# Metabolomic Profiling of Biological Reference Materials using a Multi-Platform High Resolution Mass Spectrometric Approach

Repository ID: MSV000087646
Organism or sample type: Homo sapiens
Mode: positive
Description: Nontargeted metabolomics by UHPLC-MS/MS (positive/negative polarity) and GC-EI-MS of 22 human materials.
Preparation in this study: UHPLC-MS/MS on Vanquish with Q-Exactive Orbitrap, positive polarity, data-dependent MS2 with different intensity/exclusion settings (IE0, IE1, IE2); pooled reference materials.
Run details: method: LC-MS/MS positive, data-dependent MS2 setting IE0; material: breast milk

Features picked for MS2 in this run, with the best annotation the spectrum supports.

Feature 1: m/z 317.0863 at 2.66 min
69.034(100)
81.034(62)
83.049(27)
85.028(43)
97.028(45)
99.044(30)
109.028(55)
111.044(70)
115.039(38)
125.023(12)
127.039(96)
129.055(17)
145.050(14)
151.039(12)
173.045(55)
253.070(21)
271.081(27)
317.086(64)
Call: The ion is C13H17O9+. (p = 0.93).
Peak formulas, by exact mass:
- 69.034: C4H5O+
- 81.034: C5H5O+
- 83.049: C5H7O+
- 85.028: C4H5O2+
- 97.028: C5H5O2+
- 99.044: C5H7O2+
- 109.028: C6H5O2+
- 111.044: C6H7O2+
- 115.039: C5H7O3+
- 125.023: C6H5O3+
- 127.039: C6H7O3+
- 129.055: C6H9O3+
- 145.050: C6H9O4+
- 151.039: C8H7O3+
- 173.045: C7H9O5+
- 253.070: C12H13O6+ (CH2O2 + H2O lost)
- 271.081: C12H15O7+ (CH2O2 lost)
- 317.086: C13H17O9+ precursor

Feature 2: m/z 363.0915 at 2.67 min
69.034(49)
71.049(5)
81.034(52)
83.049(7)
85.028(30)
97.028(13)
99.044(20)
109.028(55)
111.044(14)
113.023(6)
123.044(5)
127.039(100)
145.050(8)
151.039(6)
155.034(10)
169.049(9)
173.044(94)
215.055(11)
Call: Formula only (level 4): ion C14H19O11+; adduct uncertain.
Peak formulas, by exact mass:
- 69.034: C4H5O+
- 71.049: C4H7O+
- 81.034: C5H5O+
- 83.049: C5H7O+
- 85.028: C4H5O2+
- 97.028: C5H5O2+
- 99.044: C5H7O2+
- 109.028: C6H5O2+
- 111.044: C6H7O2+
- 113.023: C5H5O3+
- 123.044: C7H7O2+
- 127.039: C6H7O3+
- 145.050: C6H9O4+
- 151.039: C8H7O3+
- 155.034: C7H7O4+
- 169.049: C8H9O4+
- 173.044: C7H9O5+
- 215.055: C9H11O6+

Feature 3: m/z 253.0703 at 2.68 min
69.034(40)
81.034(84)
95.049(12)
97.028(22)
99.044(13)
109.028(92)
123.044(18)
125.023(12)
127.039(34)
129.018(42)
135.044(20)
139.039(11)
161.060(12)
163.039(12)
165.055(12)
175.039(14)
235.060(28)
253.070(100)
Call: The ion is C12H13O6+. (p = 0.93).
Peak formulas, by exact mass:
- 69.034: C4H5O+
- 81.034: C5H5O+
- 95.049: C6H7O+
- 97.028: C5H5O2+
- 99.044: C5H7O2+
- 109.028: C6H5O2+
- 123.044: C7H7O2+
- 125.023: C6H5O3+
- 127.039: C6H7O3+
- 129.018: C5H5O4+
- 135.044: C8H7O2+
- 139.039: C7H7O3+
- 161.060: C10H9O2+ (C2H4O4 lost)
- 163.039: C9H7O3+ (C3H6O3 lost)
- 165.055: C9H9O3+ (C3H4O3 lost)
- 175.039: C10H7O3+ (C2H6O3 lost)
- 235.060: C12H11O5+ (H2O lost)
- 253.070: C12H13O6+ precursor

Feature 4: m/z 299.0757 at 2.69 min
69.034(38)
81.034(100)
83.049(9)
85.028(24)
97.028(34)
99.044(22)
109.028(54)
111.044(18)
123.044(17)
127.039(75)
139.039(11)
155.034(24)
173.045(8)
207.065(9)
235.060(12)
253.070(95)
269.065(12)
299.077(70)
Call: The ion is C13H15O8+. (p = 0.98).
Peak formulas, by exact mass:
- 69.034: C4H5O+
- 81.034: C5H5O+
- 83.049: C5H7O+
- 85.028: C4H5O2+
- 97.028: C5H5O2+
- 99.044: C5H7O2+
- 109.028: C6H5O2+
- 111.044: C6H7O2+
- 123.044: C7H7O2+
- 127.039: C6H7O3+
- 139.039: C7H7O3+
- 155.034: C7H7O4+
- 173.045: C7H9O5+
- 207.065: C11H11O4+ (C2H4O4 lost)
- 235.060: C12H11O5+ (CH2O2 + H2O lost)
- 253.070: C12H13O6+ (CH2O2 lost)
- 269.065: C12H13O7+ (CH2O lost)
- 299.077: C13H15O8+ precursor

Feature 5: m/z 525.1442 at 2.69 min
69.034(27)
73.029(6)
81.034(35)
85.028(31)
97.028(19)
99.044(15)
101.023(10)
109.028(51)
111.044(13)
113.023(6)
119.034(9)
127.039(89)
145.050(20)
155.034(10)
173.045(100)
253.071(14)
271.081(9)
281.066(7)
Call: Tentative composition C20H29O16+. (p = 0.76).
Peak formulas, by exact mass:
- 69.034: C4H5O+
- 73.029: C3H5O2+
- 81.034: C5H5O+
- 85.028: C4H5O2+
- 97.028: C5H5O2+
- 99.044: C5H7O2+
- 101.023: C4H5O3+
- 109.028: C6H5O2+
- 111.044: C6H7O2+
- 113.023: C5H5O3+
- 119.034: C4H7O4+
- 127.039: C6H7O3+
- 145.050: C6H9O4+
- 155.034: C7H7O4+
- 173.045: C7H9O5+
- 253.071: C12H13O6+
- 271.081: C12H15O7+
- 281.066: C13H13O7+

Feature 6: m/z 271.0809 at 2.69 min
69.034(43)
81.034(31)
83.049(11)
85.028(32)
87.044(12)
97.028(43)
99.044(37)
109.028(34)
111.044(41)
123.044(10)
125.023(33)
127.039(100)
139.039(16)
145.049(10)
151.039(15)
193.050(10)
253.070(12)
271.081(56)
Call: The ion is C12H15O7+. (p = 0.99).
Peak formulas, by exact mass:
- 69.034: C4H5O+
- 81.034: C5H5O+
- 83.049: C5H7O+
- 85.028: C4H5O2+
- 87.044: C4H7O2+
- 97.028: C5H5O2+
- 99.044: C5H7O2+
- 109.028: C6H5O2+
- 111.044: C6H7O2+
- 123.044: C7H7O2+
- 125.023: C6H5O3+
- 127.039: C6H7O3+
- 139.039: C7H7O3+
- 145.049: C6H9O4+
- 151.039: C8H7O3+
- 193.050: C10H9O4+ (C2H6O3 lost)
- 253.070: C12H13O6+ (H2O lost)
- 271.081: C12H15O7+ precursor

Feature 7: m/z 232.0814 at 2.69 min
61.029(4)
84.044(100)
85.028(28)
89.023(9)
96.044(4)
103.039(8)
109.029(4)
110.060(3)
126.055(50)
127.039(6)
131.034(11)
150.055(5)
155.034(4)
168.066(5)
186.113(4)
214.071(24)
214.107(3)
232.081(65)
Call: The ion is C9H14NO6+. (p = 0.98).
Peak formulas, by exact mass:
- 61.029: C2H5O2+
- 84.044: C4H6NO+
- 85.028: C4H5O2+
- 89.023: C3H5O3+
- 103.039: C4H7O3+
- 126.055: C6H8NO2+
- 127.039: C6H7O3+
- 131.034: C5H7O4+
- 150.055: C8H8NO2+ (CH6O4 lost)
- 168.066: C8H10NO3+ (CH2O2 + H2O lost)
- 214.071: C9H12NO5+ (H2O lost)
- 232.081: C9H14NO6+ precursor

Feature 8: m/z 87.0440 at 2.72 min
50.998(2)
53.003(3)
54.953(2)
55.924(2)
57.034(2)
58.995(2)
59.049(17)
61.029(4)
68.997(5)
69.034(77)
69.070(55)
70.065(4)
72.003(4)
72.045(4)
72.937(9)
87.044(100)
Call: Likely formula C4H6O2 ([M+H]+, ion C4H7O2+). (p = 0.90).
Peak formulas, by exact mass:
- 59.049: C3H7O+ (CO lost)
- 61.029: C2H5O2+ (C2H2 lost)
- 69.034: C4H5O+ (H2O lost)
- 87.044: C4H7O2+ precursor
Possible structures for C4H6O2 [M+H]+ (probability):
- 4% CC(=O)C(C)=O
- 4% Cyclopropane carboxylic acid, O=C(O)C1CC1
- 4% Vinyl acetate, C=COC(C)=O
- 3% gamma-Butyrolactone, O=C1CCCO1
- 3% Methacrylic acid, C=C(C)C(=O)O
- 82% other

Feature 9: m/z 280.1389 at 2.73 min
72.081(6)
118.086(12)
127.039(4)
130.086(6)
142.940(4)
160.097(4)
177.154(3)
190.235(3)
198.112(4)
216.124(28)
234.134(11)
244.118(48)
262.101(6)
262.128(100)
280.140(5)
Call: Likely formula C11H21NO7 ([M+H]+, ion C11H22NO7+). Likely class: Carboxylic acids and derivatives. (p = 0.96).
Peak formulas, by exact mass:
- 72.081: C4H10N+
- 118.086: C5H12NO2+
- 130.086: C6H12NO2+
- 160.097: C7H14NO3+
- 198.112: C10H16NO3+ (CH6O4 lost)
- 216.124: C10H18NO4+ (CH2O2 + H2O lost)
- 234.134: C10H20NO5+ (CH2O2 lost)
- 244.118: C11H18NO5+ (2 H2O lost)
- 262.128: C11H20NO6+ (H2O lost)
- 280.140: C11H22NO7+ precursor
Possible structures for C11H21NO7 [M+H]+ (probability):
- 15% N-(1-Deoxy-1-fructosyl)valine, CC(C)C(NCC1(O)OC(CO)C(O)C1O)C(=O)O
- 8% CC(C)C(NCC(=O)C(O)C(O)C(O)CO)C(=O)O
- 7% N-(1-deoxy-fructopyranos-1-yl)-valine betaine, CC(C)C(NCC1(O)OCC(O)C(O)C1O)C(=O)O
- 70% other

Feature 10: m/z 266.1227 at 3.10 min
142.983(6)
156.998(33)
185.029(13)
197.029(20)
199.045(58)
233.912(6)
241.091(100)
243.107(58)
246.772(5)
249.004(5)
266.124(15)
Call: No confident match or formula.

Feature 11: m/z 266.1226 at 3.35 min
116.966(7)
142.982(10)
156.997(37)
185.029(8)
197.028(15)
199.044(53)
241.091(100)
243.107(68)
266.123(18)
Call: No confident match or formula.

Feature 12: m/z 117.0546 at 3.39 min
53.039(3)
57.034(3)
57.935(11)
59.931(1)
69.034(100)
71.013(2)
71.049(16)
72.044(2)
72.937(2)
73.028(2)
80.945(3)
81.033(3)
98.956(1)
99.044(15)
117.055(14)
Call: Likely formula C5H8O3 ([M+H]+, ion C5H9O3+). (p = 0.88).
Peak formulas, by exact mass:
- 69.034: C4H5O+ (CH4O2 lost)
- 71.049: C4H7O+ (CH2O2 lost)
- 99.044: C5H7O2+ (H2O lost)
- 117.055: C5H9O3+ precursor
Possible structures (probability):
- 5% 3,7-dioxabicyclo[4.1.0]heptan-5-ol, OC1COCC2OC12 as [M+H]+
- 4% 2,5-Anhydro-xylitol, OCC1OCC(O)C1O as [M+H-H2O]+
- 4% 2-(hydroxymethyl)-2,3-dihydrofuran-3-ol, OCC1OC=CC1O as [M+H]+
- 3% 2,6-dioxabicyclo[3.2.0]heptan-4-ol, OC1COC2COC12 as [M+H]+
- 84% other
